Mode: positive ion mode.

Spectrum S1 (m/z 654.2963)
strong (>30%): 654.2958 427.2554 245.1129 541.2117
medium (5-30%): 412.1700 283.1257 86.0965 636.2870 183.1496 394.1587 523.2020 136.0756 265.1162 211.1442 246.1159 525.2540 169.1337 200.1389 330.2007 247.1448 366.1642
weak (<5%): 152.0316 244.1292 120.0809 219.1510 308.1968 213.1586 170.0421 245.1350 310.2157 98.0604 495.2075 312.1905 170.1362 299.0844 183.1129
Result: C27H45N5NaO12+; most likely C27H45N5O12 as [M+Na]+. No structure assigned. This ion alone may not settle the call. Confidence 0.91. Eluted at 2.3 min.
Peaks:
86.0965 C5H12N+
98.0604 C5H8NO+
120.0809 C8H10N+
136.0756 C8H10NO+
152.0316 C5H7NNaO3+
169.1337 C9H17N2O+
170.0421 C5H9NNaO4+
183.1129 C9H15N2O2+
183.1496 C10H19N2O+
200.1389 C9H18N3O2+
211.1442 C11H19N2O2+
244.1292 C10H18N3O4+
245.1129 C10H17N2O5+
265.1162 C11H18N2NaO4+
308.1968 C16H26N3O3+
523.2020 C21H32N4NaO10+
525.2540 C22H38N4NaO9+
636.2870 C27H43N5NaO11+ (H2O lost)
654.2958 precursor

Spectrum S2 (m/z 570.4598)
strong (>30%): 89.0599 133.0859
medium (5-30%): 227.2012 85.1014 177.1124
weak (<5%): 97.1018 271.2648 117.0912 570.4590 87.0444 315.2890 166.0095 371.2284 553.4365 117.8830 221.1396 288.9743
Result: C29H64NO9+; most likely C29H60O9 as [M+NH4]+. No structure assigned. Likely class: Organooxygen compounds. Confidence 0.96. Eluted at 5.6 min.
Ranked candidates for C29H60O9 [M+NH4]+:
CCCCCCCCCCCCCOCCOCCOCCOCCOCCOCCOCCOCCO, p=0.30
CC(C)CCCCCCCCCCOCCOCCOCCOCCOCCOCCOCCOCCO, p=0.07
something else, p=0.63
Peaks:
85.1014 C6H13+
89.0599 C4H9O2+
97.1018 C7H13+
117.0912 C6H13O2+
133.0859 C6H13O3+
177.1124 C8H17O4+
227.2012 C14H27O2+
271.2648 C17H35O2+
570.4590 precursor

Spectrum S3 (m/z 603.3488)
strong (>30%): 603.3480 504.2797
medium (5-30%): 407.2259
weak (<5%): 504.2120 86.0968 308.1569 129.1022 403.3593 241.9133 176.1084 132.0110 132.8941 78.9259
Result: C28H48N6NaO7+; most likely C28H48N6O7 as [M+Na]+. No structure assigned. Likely class: Polypeptides. Confidence 0.96. Eluted at 2.5 min.
Peaks:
86.0968 C5H12N+
603.3480 precursor

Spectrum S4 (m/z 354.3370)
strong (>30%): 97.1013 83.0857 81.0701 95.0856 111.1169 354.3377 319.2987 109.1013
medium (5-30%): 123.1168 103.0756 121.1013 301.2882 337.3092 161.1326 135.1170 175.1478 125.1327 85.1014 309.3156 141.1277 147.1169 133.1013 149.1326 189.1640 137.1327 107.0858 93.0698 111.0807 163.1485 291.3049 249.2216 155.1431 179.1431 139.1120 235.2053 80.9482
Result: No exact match. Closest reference: a known compound, NCCCCCCCCCCCCCCCC(=O)C1CCCCC1 ([M+H]+ 338.3417), shifted by +15.9949 (+O). (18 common, 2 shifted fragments) Likely C22H43NO2, observed as [M+H]+. The link is tentative. Eluted at 5.7 min.
Peaks:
81.0701 C6H9+
83.0857 C6H11+
85.1014 C6H13+
93.0698 C7H9+
95.0856 C7H11+
97.1013 C7H13+
107.0858 C8H11+
109.1013 C8H13+
111.0807 C7H11O+
111.1169 C8H15+
121.1013 C9H13+
123.1168 C9H15+
125.1327 C9H17+
135.1170 C10H15+
139.1120 C9H15O+
141.1277 C9H17O+
149.1326 C11H17+
163.1485 C12H19+
179.1431 C12H19O+
319.2987 C22H39O+ (H2O + NH3 lost)
337.3092 C22H41O2+ (NH3 lost)
354.3377 precursor

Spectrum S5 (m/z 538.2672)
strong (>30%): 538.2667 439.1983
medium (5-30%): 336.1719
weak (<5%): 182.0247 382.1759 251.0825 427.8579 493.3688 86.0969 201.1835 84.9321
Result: C23H41N5NaO6S+; most likely C23H41N5O6S as [M+Na]+. No structure assigned. This ion alone may not settle the call. Confidence 0.93. Eluted at 2.5 min.
Peaks:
439.1983 C18H32N4NaO5S+ (C5H9NO lost)
538.2667 precursor

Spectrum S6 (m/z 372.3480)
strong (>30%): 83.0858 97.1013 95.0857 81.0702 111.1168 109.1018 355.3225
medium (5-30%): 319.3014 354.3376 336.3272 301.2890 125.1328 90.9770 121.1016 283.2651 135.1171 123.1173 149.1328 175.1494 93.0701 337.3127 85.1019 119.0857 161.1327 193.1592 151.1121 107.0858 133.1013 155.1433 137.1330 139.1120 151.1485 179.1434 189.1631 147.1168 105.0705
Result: Composition C22H46NO3+; not identified further. Confidence 1.00. Eluted at 5.3 min.
Peaks:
81.0702 C6H9+
83.0858 C6H11+
85.1019 C6H13+
93.0701 C7H9+
95.0857 C7H11+
97.1013 C7H13+
105.0705 C8H9+
107.0858 C8H11+
109.1018 C8H13+
111.1168 C8H15+
119.0857 C9H11+
121.1016 C9H13+
123.1173 C9H15+
125.1328 C9H17+
133.1013 C10H13+
135.1171 C10H15+
137.1330 C10H17+
139.1120 C9H15O+
147.1168 C11H15+
149.1328 C11H17+
151.1121 C10H15O+
151.1485 C11H19+
155.1433 C10H19O+
161.1327 C12H17+
179.1434 C12H19O+
189.1631 C14H21+
193.1592 C13H21O+
301.2890 C22H37+ (H9NO3 lost)
319.3014 C22H39O+ (2 H2O + NH3 lost)
336.3272 C22H42NO+ (2 H2O lost)
354.3376 C22H44NO2+ (H2O lost)
355.3225 C22H43O3+ (NH3 lost)

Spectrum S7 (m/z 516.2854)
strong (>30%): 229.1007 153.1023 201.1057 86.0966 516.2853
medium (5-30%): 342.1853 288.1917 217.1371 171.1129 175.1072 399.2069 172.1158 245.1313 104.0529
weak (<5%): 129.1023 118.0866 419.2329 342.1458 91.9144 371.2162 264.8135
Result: C23H42N5O6S+; most likely C23H41N5O6S as [M+H]+. No structure assigned. Confidence 1.00. Eluted at 2.5 min.
Ranked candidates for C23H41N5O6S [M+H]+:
CSCCC(NC(=O)C1CCCN1)C(=O)NC(CC(C)C)C(=O)NCC(=O)NC(C(=O)O)C(C)C (in silico), p=0.16
something else, p=0.84
Peaks:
86.0966 C5H12N+
104.0529 C4H10NS+
129.1023 C6H13N2O+
153.1023 C8H13N2O+
171.1129 C8H15N2O2+
175.1072 C7H15N2O3+
201.1057 C9H17N2OS+
217.1371 C10H21N2OS+
288.1917 C13H26N3O4+
342.1853 C16H28N3O3S+
399.2069 C18H31N4O4S+
516.2853 precursor

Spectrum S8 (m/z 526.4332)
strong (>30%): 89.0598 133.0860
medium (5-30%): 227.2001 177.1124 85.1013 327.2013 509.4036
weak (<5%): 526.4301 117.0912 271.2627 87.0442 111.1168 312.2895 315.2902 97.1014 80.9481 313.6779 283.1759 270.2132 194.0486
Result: C27H60NO8+; most likely C27H56O8 as [M+NH4]+. No structure assigned. Confidence 0.95. Eluted at 5.6 min.
Ranked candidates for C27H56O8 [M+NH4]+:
CCCCCCCCCCCCCOCCOCCOCCOCCOCCOCCOCCO, p=0.45
CC(C)CCCCCCCCCCOCCOCCOCCOCCOCCOCCOCCO, p=0.06
something else, p=0.49
Peaks:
85.1013 C6H13+
227.2001 C14H27O2+
327.2013 C14H31O8+
509.4036 C27H57O8+ (NH3 lost)
526.4301 precursor

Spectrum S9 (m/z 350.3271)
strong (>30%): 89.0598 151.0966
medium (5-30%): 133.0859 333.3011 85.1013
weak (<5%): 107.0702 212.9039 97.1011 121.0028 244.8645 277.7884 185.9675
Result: C19H44NO4+; most likely C19H40O4 as [M+NH4]+. No structure assigned. Confidence 0.93. Eluted at 5.6 min.
Ranked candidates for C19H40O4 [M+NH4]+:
2-[2-(2-tridecoxyethoxy)ethoxy]ethanol, CCCCCCCCCCCCCOCCOCCOCCO, p=0.50
2-[2-(2-tridecan-2-yloxyethoxy)ethoxy]ethanol, CCCCCCCCCCCC(C)OCCOCCOCCO, p=0.09
something else, p=0.41
Peaks:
85.1013 C6H13+
151.0966 C6H15O4+
333.3011 C19H41O4+ (NH3 lost)

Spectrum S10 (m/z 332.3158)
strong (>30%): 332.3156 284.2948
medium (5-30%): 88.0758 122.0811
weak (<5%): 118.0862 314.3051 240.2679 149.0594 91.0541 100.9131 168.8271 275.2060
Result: C19H42NO3+; most likely C19H41NO3 as [M+H]+. No structure assigned. Confidence 0.77. Eluted at 5.1 min.
Ranked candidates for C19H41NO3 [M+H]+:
CCCCCCCCCCCCCCC[N+]([O-])(CCO)CCO (in silico), p=0.20
something else, p=0.80
Peaks:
88.0758 C4H10NO+
118.0862 C5H12NO2+
122.0811 C4H12NO3+
284.2948 C18H38NO+ (CH4O2 lost)
314.3051 C19H40NO2+ (H2O lost)
332.3156 precursor

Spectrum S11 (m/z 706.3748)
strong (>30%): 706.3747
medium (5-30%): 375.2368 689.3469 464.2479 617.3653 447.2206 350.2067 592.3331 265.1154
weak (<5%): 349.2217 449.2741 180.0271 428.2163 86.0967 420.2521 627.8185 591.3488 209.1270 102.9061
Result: C31H53N7NaO10+; most likely C31H53N7O10 as [M+Na]+. No structure assigned. Confidence 0.99. Eluted at 2.4 min.
Peaks:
86.0967 C5H12N+
689.3469 C31H50N6NaO10+ (NH3 lost)
706.3747 precursor

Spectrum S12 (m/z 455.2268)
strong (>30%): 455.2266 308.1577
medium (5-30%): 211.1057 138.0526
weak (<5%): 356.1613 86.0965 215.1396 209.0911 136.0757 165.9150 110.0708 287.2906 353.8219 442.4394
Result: C22H32N4NaO5+; most likely C22H32N4O5 as [M+Na]+. No structure assigned. Confidence 0.98. Eluted at 2.3 min.
Ranked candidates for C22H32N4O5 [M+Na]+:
CC(NC(=O)C(N)C(C)C)C(=O)N1CCCC1C(=O)NC(Cc1ccccc1)C(=O)O (in silico), p=0.21
something else, p=0.79
Peaks:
86.0965 C5H12N+
138.0526 C5H9NNaO2+
211.1057 C8H16N2NaO3+
308.1577 C13H23N3NaO4+
356.1613 C19H22N3O4+ (C3H10NNaO lost)
455.2266 precursor

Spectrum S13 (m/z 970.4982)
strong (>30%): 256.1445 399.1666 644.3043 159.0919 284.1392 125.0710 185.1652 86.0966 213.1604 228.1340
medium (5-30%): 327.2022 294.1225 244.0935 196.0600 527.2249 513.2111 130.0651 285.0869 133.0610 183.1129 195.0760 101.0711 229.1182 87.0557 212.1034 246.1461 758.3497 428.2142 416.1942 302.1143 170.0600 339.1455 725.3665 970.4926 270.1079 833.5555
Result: C45H68N11O13+; most likely C45H67N11O13 as [M+H]+. No structure assigned. Likely class: Polypeptides. Confidence 0.92. Eluted at 2.9 min.
Peaks:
86.0966 C5H12N+
87.0557 C3H7N2O+
101.0711 C4H9N2O+
125.0710 C6H9N2O+
130.0651 C9H8N+
133.0610 C4H9N2O3+
159.0919 C10H11N2+
170.0600 C11H8NO+
183.1129 C9H15N2O2+
185.1652 C10H21N2O+
195.0760 C9H11N2O3+
196.0600 C9H10NO4+
212.1034 C9H14N3O3+
213.1604 C11H21N2O2+
228.1340 C10H18N3O3+
229.1182 C10H17N2O4+
256.1445 C15H18N3O+
270.1079 C11H16N3O5+
284.1392 C16H18N3O2+
970.4926 precursor

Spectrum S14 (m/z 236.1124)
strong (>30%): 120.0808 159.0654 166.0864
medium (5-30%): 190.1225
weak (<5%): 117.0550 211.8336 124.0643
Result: Composition C9H18NO6+; not identified further. Confidence 0.98. Eluted at 3.1 min.
Peaks:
159.0654 C7H11O4+ (C2H7NO2 lost)

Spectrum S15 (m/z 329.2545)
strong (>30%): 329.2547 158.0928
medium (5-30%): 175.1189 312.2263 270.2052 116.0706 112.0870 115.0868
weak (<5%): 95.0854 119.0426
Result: C16H33N4O3+; most likely C16H32N4O3 as [M+H]+. No structure assigned. Likely class: Carboxylic acids and derivatives. Confidence 0.99. Eluted at 3.7 min.
Peaks:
95.0854 C7H11+
112.0870 C5H10N3+
115.0868 C5H11N2O+
116.0706 C5H10NO2+
158.0928 C6H12N3O2+
175.1189 C6H15N4O2+
329.2547 precursor

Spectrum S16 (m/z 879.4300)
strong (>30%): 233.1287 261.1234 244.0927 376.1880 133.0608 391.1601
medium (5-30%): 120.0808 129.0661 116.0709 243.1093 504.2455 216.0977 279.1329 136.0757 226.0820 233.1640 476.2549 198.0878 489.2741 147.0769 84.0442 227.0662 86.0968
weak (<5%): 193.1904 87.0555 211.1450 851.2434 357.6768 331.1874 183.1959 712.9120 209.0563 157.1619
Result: C43H59N8O12+; most likely C43H58N8O12 as [M+H]+. No structure assigned. Confidence 0.96. Eluted at 2.9 min.
Peaks:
84.0442 C4H6NO+
86.0968 C5H12N+
87.0555 C3H7N2O+
116.0709 C5H10NO2+
120.0808 C8H10N+
129.0661 C5H9N2O2+
133.0608 C4H9N2O3+
136.0757 C8H10NO+
147.0769 C5H11N2O3+
198.0878 C8H12N3O3+
211.1450 C11H19N2O2+
216.0977 C8H14N3O4+
226.0820 C9H12N3O4+
227.0662 C9H11N2O5+
233.1287 C13H17N2O2+
233.1640 C14H21N2O+
244.0927 C9H14N3O5+
261.1234 C14H17N2O3+

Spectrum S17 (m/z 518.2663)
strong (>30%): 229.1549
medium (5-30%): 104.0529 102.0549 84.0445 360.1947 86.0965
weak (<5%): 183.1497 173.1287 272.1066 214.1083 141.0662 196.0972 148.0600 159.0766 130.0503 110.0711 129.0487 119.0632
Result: C22H40N5O7S+; most likely C22H39N5O7S as [M+H]+. No structure assigned. Likely class: Polypeptides. Confidence 0.97. Eluted at 2.3 min.
Peaks:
84.0445 C4H6NO+
86.0965 C5H12N+
102.0549 C4H8NO2+
104.0529 C4H10NS+
183.1497 C10H19N2O+
229.1549 C11H21N2O3+
360.1947 C16H30N3O4S+

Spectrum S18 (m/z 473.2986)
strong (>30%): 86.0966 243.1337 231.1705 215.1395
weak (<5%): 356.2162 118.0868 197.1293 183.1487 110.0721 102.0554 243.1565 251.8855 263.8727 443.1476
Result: C22H41N4O7+; most likely C22H40N4O7 as [M+H]+. No structure assigned. Confidence 1.00. Eluted at 2.5 min.
Peaks:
86.0966 C5H12N+
215.1395 C10H19N2O3+
231.1705 C11H23N2O3+
243.1337 C11H19N2O4+
356.2162 C17H30N3O5+

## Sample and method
Instrument: Q Exactive
Study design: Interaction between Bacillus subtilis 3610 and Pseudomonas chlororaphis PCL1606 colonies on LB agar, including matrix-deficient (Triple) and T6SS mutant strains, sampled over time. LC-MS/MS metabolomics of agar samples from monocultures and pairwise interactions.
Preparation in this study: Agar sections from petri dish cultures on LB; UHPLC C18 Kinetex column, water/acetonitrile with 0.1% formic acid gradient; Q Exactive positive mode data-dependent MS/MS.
Sample metadata: run type: medium control; medium: LB agar
Project: Pseud Bac timecourse 2
MassIVE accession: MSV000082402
